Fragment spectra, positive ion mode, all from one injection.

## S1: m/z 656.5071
(207.0639 37) (C11H11O4+), (225.0746 100) (C11H13O5+), (226.0770 14), (243.0845 31) (C11H15O6+),
(337.1999 59) (C19H29O5+), (338.2018 15), (355.2097 46) (C19H31O6+), (356.2131 12),
(467.3353 61) (C27H47O6+ (loss of C10H23NO2)), (468.3374 16)
Assignment: C37H70NO8+; most likely C37H66O8 as [M+NH4]+. No structure assigned. Class: Carboxylic acids and derivatives. (p = 0.94). Observed at 17.0 min.

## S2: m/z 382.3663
(85.1024 2), (95.0864 18) (C7H11+), (123.0803 9) (C8H11O+), (141.0909 100) (C8H13O2+),
(142.0936 10), (169.1208 7) (C10H17O2+), (365.3393 13) (C24H45O2+ (loss of NH3)), (366.3423 4)
Assignment: Ion formula probably C24H48NO2+. (p = 0.73). Observed at 17.1 min.

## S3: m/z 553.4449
(109.0649 13) (C7H9O+), (113.1317 3), (137.0592 5) (C8H9O2+), (153.0534 5) (C8H9O3+),
(181.0488 100) (C9H9O4+), (182.0524 10), (199.0590 75) (C9H11O5+), (200.0624 7),
(311.1827 6) (C17H27O5+)
Assignment: C33H61O6+; most likely C33H60O6 as [M+H]+. No structure assigned. (p = 0.96). Observed at 17.1 min.
Ranked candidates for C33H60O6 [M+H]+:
0.13 tris(2-ethylhexyl) cyclohexane-1,2,4-tricarboxylate, CCCCC(CC)COC(=O)C1CCC(C(=O)OCC(CC)CCCC)C(C(=O)OCC(CC)CCCC)C1
0.13 tris(2-ethylhexyl) cyclohexane-1,2,3-tricarboxylate, CCCCC(CC)COC(=O)C1CCCC(C(=O)OCC(CC)CCCC)C1C(=O)OCC(CC)CCCC
0.06 trioctyl cyclohexane-1,3,5-tricarboxylate, CCCCCCCCOC(=O)C1CC(C(=O)OCCCCCCCC)CC(C(=O)OCCCCCCCC)C1
0.04 tris(2-ethylhexyl) cyclohexane-1,3,5-tricarboxylate, CCCCC(CC)COC(=O)C1CC(C(=O)OCC(CC)CCCC)CC(C(=O)OCC(CC)CCCC)C1
0.03 tris(6-methylheptyl) cyclohexane-1,3,5-tricarboxylate, CC(C)CCCCCOC(=O)C1CC(C(=O)OCCCCCC(C)C)CC(C(=O)OCCCCCC(C)C)C1
0.61 something else

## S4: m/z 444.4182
(109.1013 21) (C8H13+), (135.1161 19) (C10H15+), (149.1318 20) (C11H17+), (163.1469 21) (C12H19+),
(189.1624 20) (C14H21+), (191.1782 43) (C14H23+), (409.3812 100) (C30H49+ (loss of H2O + NH3)), (410.3857 32),
(427.3908 75) (C30H51O+ (loss of NH3)), (428.3947 28)
Assignment: The ion is C30H54NO+. Class: Prenol lipids. (p = 0.93). Observed at 17.2 min.

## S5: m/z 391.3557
(83.0870 3), (95.0865 28) (C7H11+), (96.0899 2), (97.1018 8) (C7H13+),
(111.1169 5) (C8H15+), (123.0802 27) (C8H11O+), (125.1319 2), (141.0907 100) (C8H13O2+),
(142.0936 10), (391.3551 4) (precursor)
Assignment: The ion is C26H47O2+. This ion alone may not settle the call. (p = 0.96). Observed at 17.2 min.

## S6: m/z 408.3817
(83.0876 3), (95.0865 18) (C7H11+), (97.1018 7) (C7H13+), (111.1169 5) (C8H15+),
(123.0800 25) (C8H11O+), (125.1312 2), (141.0910 100) (C8H13O2+), (142.0937 11),
(391.3555 12) (C26H47O2+ (loss of NH3)), (392.3574 4)
Assignment: The ion is C26H50NO2+. (p = 0.99). Observed at 17.2 min.

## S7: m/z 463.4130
(95.0864 8) (C7H11+), (109.1014 5) (C8H13+), (123.0797 22) (C8H11O+), (123.1165 9) (C9H15+),
(141.0888 8), (151.1109 100) (C10H15O+), (152.1134 12), (169.1211 32) (C10H17O2+),
(170.1257 4), (463.4164 6) (precursor)
Assignment: Ion formula probably C30H55O3+. (p = 0.65). Observed at 17.2 min.

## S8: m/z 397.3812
(95.0874 20), (109.1021 12) (C8H13+), (151.1487 10) (C11H19+), (177.1617 29) (C13H21+),
(189.1654 10) (C14H21+), (191.1821 9), (203.1793 18) (C15H23+ (loss of C14H26)), (315.3036 37) (C23H39+ (loss of C6H10)),
(327.3051 12) (C24H39+ (loss of C5H10)), (397.3800 100) (precursor)
Assignment: The ion is C29H49+. (p = 0.97). Observed at 17.3 min.

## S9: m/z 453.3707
(95.0875 32), (141.0896 100) (C8H13O2+), (215.1777 42) (C16H23+), (227.1768 69) (C17H23+),
(275.2002 32) (C18H27O2+ (loss of C13H22)), (287.1957 77), (393.3477 59) (C29H45+ (loss of C2H4O2)), (394.3513 26),
(439.3893 27), (453.3694 64) (precursor)
Assignment: The ion is C31H49O2+. (p = 0.94). Observed at 17.3 min.
Ranked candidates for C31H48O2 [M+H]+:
0.07 C=C(CCC(C)C1CCC2C3=CCC4C(C)C(OC(C)=O)CCC4(C)C3=CCC21C)C(C)C (in silico)
0.03 CC=C(CCC(C)C1CC=C2C3=C(CCC21C)C1(C)CCC(OC(C)=O)CC1CC3)C(C)C
0.90 something else

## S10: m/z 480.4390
(95.0862 14) (C7H11+), (123.0805 100) (C8H11O+), (124.0832 12), (141.0906 41) (C8H13O2+),
(151.1110 33) (C10H15O+), (165.0896 7) (C10H13O2+), (169.1216 7) (C10H17O2+), (237.1471 10) (C14H21O3+),
(445.4024 11) (C30H53O2+ (loss of H2O + NH3)), (463.4125 17) (C30H55O3+ (loss of NH3))
Assignment: Precursor ion composition C30H58NO3+; no structure assigned. Observed at 17.3 min.

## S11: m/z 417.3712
(81.0720 21), (95.0862 56) (C7H11+), (97.1018 23) (C7H13+), (109.1011 23) (C8H13+),
(123.0801 50) (C8H11O+), (123.1158 27) (C9H15+), (141.0901 100) (C8H13O2+), (151.1109 39) (C10H15O+),
(169.1212 64) (C10H17O2+), (417.3702 17) (precursor)
Assignment: The ion is C28H49O2+. This ion alone may not settle the call. (p = 0.96). Observed at 17.4 min.

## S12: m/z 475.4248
(95.0869 27) (C7H11+), (97.1018 8) (C7H13+), (109.1013 9) (C8H13+), (111.1169 10) (C8H15+),
(123.0798 61) (C8H11O+), (123.1163 11) (C9H15+), (141.0905 100) (C8H13O2+), (151.1114 8) (C10H15O+),
(277.2863 18) (C20H37+ (loss of C10H18N2O2)), (417.3701 22) (C28H49O2+ (loss of C2H6N2))
Assignment: The ion is C30H55N2O2+. This ion alone may not settle the call. (p = 0.93). Observed at 17.5 min.

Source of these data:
Species: Euphorbia milii
MS platform: Maxis II q-TOF
Preparation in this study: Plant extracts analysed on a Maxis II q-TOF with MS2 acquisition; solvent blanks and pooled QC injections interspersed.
Material: stem
Data set: Various plant parts
